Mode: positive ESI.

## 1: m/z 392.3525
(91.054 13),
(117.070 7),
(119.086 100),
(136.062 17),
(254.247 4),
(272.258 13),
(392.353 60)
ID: Ion formula probably C25H46NO2+. tR 541 s.
Peak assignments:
392.353 = C25H46NO2+ precursor
272.258 = C16H34NO2+ (C9H12 lost)
254.247 = C16H32NO+ (C9H14O lost)
119.086 = C9H11+
117.070 = C9H9+
91.054 = C7H7+

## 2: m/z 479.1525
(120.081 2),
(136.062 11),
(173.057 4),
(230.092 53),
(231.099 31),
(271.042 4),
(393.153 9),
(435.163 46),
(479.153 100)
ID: Likely formula C21H28O11 ([M+Na]+, ion C21H28NaO11+). tR 544 s.
Peak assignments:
479.153 = C21H28NaO11+ precursor
435.163 = C20H28NaO9+ (CO2 lost)
393.153 = C18H26NaO8+ (C3H2O3 lost)
271.042 = C9H12NaO8+
231.099 = C12H16NaO3+
230.092 = C12H15NaO3+•
173.057 = C9H10NaO2+

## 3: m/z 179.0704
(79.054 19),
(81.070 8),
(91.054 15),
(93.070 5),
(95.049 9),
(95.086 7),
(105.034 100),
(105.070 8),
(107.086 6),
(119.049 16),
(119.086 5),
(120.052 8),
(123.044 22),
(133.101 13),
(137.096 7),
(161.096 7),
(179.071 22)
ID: Composition C10H11O3+; not identified further. tR 549 s.
Peak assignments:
179.071 = C10H11O3+ precursor
123.044 = C7H7O2+ (C3H4O lost)
119.049 = C8H7O+ (C2H4O2 lost)
107.086 = C8H11+ (C2O3 lost)
105.070 = C8H9+ (C2H2O3 lost)
105.034 = C7H5O+ (C3H6O2 lost)
95.086 = C7H11+ (C3O3 lost)
95.049 = C6H7O+ (C4H4O2 lost)
93.070 = C7H9+ (C3H2O3 lost)
91.054 = C7H7+ (C3H4O3 lost)
81.070 = C6H9+ (C4H2O3 lost)
79.054 = C6H7+ (C4H4O3 lost)

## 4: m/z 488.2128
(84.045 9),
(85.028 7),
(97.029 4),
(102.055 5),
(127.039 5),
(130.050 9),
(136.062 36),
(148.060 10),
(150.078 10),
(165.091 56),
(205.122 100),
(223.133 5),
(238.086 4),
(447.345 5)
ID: Likely formula C22H30O11 ([M+NH4]+, ion C22H34NO11+). tR 553 s.
Peak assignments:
238.086 = C15H12NO2+
223.133 = C13H19O3+
205.122 = C13H17O2+
165.091 = C10H13O2+
127.039 = C6H7O3+
97.029 = C5H5O2+
85.028 = C4H5O2+

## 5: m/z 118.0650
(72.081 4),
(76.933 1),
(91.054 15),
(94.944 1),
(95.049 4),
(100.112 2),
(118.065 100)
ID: Composition C8H8N+; not identified further. tR 555 s.
Peak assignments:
118.065 = C8H8N+ precursor
91.054 = C7H7+ (HCN lost)

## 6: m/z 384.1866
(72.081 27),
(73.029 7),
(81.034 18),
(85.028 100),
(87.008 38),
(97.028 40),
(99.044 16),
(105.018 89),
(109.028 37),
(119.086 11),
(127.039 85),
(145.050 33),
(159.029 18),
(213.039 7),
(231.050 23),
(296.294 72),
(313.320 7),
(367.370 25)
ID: Composition C15H30NO10+; not identified further. Likely class: Organooxygen compounds. tR 559 s.
Peak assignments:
159.029 = C6H7O5+
145.050 = C6H9O4+
127.039 = C6H7O3+
119.086 = C9H11+
109.028 = C6H5O2+
105.018 = C3H5O4+
99.044 = C5H7O2+
97.028 = C5H5O2+
87.008 = C3H3O3+
85.028 = C4H5O2+
81.034 = C5H5O+
73.029 = C3H5O2+

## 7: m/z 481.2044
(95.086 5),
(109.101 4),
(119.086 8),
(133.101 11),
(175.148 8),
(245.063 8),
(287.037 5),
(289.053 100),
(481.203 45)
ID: Likely formula C22H34O10 ([M+Na]+, ion C22H34NaO10+). tR 567 s.
Peak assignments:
481.203 = C22H34NaO10+ precursor
289.053 = C9H14NaO9+ (C13H20O lost)
287.037 = C9H12NaO9+ (C13H22O lost)
245.063 = C8H14NaO7+
175.148 = C13H19+
133.101 = C10H13+
119.086 = C9H11+
109.101 = C8H13+
95.086 = C7H11+

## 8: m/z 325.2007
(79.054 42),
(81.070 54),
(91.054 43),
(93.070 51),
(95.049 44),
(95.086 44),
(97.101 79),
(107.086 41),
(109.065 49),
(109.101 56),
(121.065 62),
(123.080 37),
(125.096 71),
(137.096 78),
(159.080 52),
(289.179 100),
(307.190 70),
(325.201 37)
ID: Composition C18H29O5+; not identified further. tR 571 s.
Peak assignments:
325.201 = C18H29O5+ precursor
307.190 = C18H27O4+ (H2O lost)
289.179 = C18H25O3+ (2 H2O lost)
159.080 = C11H11O+ (C7H18O4 lost)
137.096 = C9H13O+ (C9H16O4 lost)
125.096 = C8H13O+
123.080 = C8H11O+
121.065 = C8H9O+
109.101 = C8H13+
109.065 = C7H9O+
107.086 = C8H11+
97.101 = C7H13+
95.086 = C7H11+
95.049 = C6H7O+
93.070 = C7H9+
91.054 = C7H7+
81.070 = C6H9+
79.054 = C6H7+

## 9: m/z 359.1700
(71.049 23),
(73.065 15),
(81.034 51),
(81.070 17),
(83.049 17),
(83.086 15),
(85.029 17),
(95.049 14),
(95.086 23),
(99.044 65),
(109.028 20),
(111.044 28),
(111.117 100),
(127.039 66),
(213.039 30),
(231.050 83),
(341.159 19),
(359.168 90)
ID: Likely formula C17H26O8 ([M+H]+, ion C17H27O8+). tR 575 s.
Peak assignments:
359.168 = C17H27O8+ precursor
341.159 = C17H25O7+ (H2O lost)
231.050 = C9H11O7+ (C8H16O lost)
213.039 = C9H9O6+ (C8H18O2 lost)
127.039 = C6H7O3+
111.117 = C8H15+
111.044 = C6H7O2+
109.028 = C6H5O2+
99.044 = C5H7O2+
95.086 = C7H11+
95.049 = C6H7O+
85.029 = C4H5O2+
83.086 = C6H11+
83.049 = C5H7O+
81.070 = C6H9+
81.034 = C5H5O+
73.065 = C4H9O+
71.049 = C4H7O+

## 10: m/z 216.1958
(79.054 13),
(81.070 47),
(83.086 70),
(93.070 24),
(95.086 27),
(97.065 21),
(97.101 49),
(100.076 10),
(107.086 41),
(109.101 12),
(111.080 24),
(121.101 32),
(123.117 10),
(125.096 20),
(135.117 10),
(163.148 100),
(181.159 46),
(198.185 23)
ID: Composition C12H26NO2+; not identified further. tR 584 s.
Peak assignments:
198.185 = C12H24NO+ (H2O lost)
181.159 = C12H21O+ (H2O + NH3 lost)
163.148 = C12H19+ (2 H2O + NH3 lost)
135.117 = C10H15+ (C2H11NO2 lost)
123.117 = C9H15+ (C3H11NO2 lost)
121.101 = C9H13+ (C3H13NO2 lost)
111.080 = C7H11O+ (C5H15NO lost)
109.101 = C8H13+ (C4H13NO2 lost)
107.086 = C8H11+ (C4H15NO2 lost)
100.076 = C5H10NO+ (C7H16O lost)
97.101 = C7H13+ (C5H13NO2 lost)
97.065 = C6H9O+ (C6H17NO lost)
95.086 = C7H11+ (C5H15NO2 lost)
93.070 = C7H9+ (C5H17NO2 lost)
83.086 = C6H11+ (C6H15NO2 lost)
81.070 = C6H9+ (C6H17NO2 lost)
79.054 = C6H7+ (C6H19NO2 lost)

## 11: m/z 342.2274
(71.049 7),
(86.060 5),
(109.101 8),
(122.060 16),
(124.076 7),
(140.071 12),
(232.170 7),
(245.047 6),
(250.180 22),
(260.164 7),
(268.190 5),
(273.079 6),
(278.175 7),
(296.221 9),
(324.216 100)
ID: Composition C18H32NO5+; not identified further. tR 586 s.
Peak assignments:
324.216 = C18H30NO4+ (H2O lost)
296.221 = C17H30NO3+ (CH2O2 lost)
278.175 = C16H24NO3+ (C2H8O2 lost)
268.190 = C15H26NO3+ (C3H6O2 lost)
260.164 = C16H22NO2+ (C2H10O3 lost)
250.180 = C15H24NO2+ (C3H8O3 lost)
232.170 = C15H22NO+ (C3H10O4 lost)
140.071 = C7H10NO2+
124.076 = C7H10NO+
122.060 = C7H8NO+
109.101 = C8H13+
86.060 = C4H8NO+
71.049 = C4H7O+

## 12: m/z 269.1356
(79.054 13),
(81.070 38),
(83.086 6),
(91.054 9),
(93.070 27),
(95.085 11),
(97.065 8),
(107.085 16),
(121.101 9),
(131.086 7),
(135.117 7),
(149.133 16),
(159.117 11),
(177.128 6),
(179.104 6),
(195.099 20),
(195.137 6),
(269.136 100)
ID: Likely formula C12H22O5 ([M+Na]+, ion C12H22NaO5+). tR 587 s.
Peak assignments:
269.136 = C12H22NaO5+ precursor
195.137 = C12H19O2+ (H3NaO3 lost)
195.099 = C9H16NaO3+ (C3H6O2 lost)
179.104 = C9H16NaO2+ (C3H6O3 lost)
177.128 = C12H17O+ (H5NaO4 lost)
149.133 = C11H17+ (CH5NaO5 lost)
135.117 = C10H15+ (C2H7NaO5 lost)
131.086 = C10H11+ (C2H11NaO5 lost)
121.101 = C9H13+ (C3H9NaO5 lost)
107.085 = C8H11+ (C4H11NaO5 lost)
97.065 = C6H9O+ (C6H13NaO4 lost)
95.085 = C7H11+ (C5H11NaO5 lost)
93.070 = C7H9+ (C5H13NaO5 lost)
91.054 = C7H7+ (C5H15NaO5 lost)
83.086 = C6H11+ (C6H11NaO5 lost)
81.070 = C6H9+ (C6H13NaO5 lost)
79.054 = C6H7+ (C6H15NaO5 lost)

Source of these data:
Organism or sample type: Solanum lycopersicum
Mass spectrometer: Q Exactive
Study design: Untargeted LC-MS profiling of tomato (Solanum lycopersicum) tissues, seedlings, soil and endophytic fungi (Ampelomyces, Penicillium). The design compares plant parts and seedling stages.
This injection: material: Seedling; method: Scherzo column, positive ESI, Q Exactive; time: 1 days post planting; extract: methanol-water (1:1)
Dataset: Tomato Endophyte Positive Mode
Tags: Tomato, Endophyte
Accession: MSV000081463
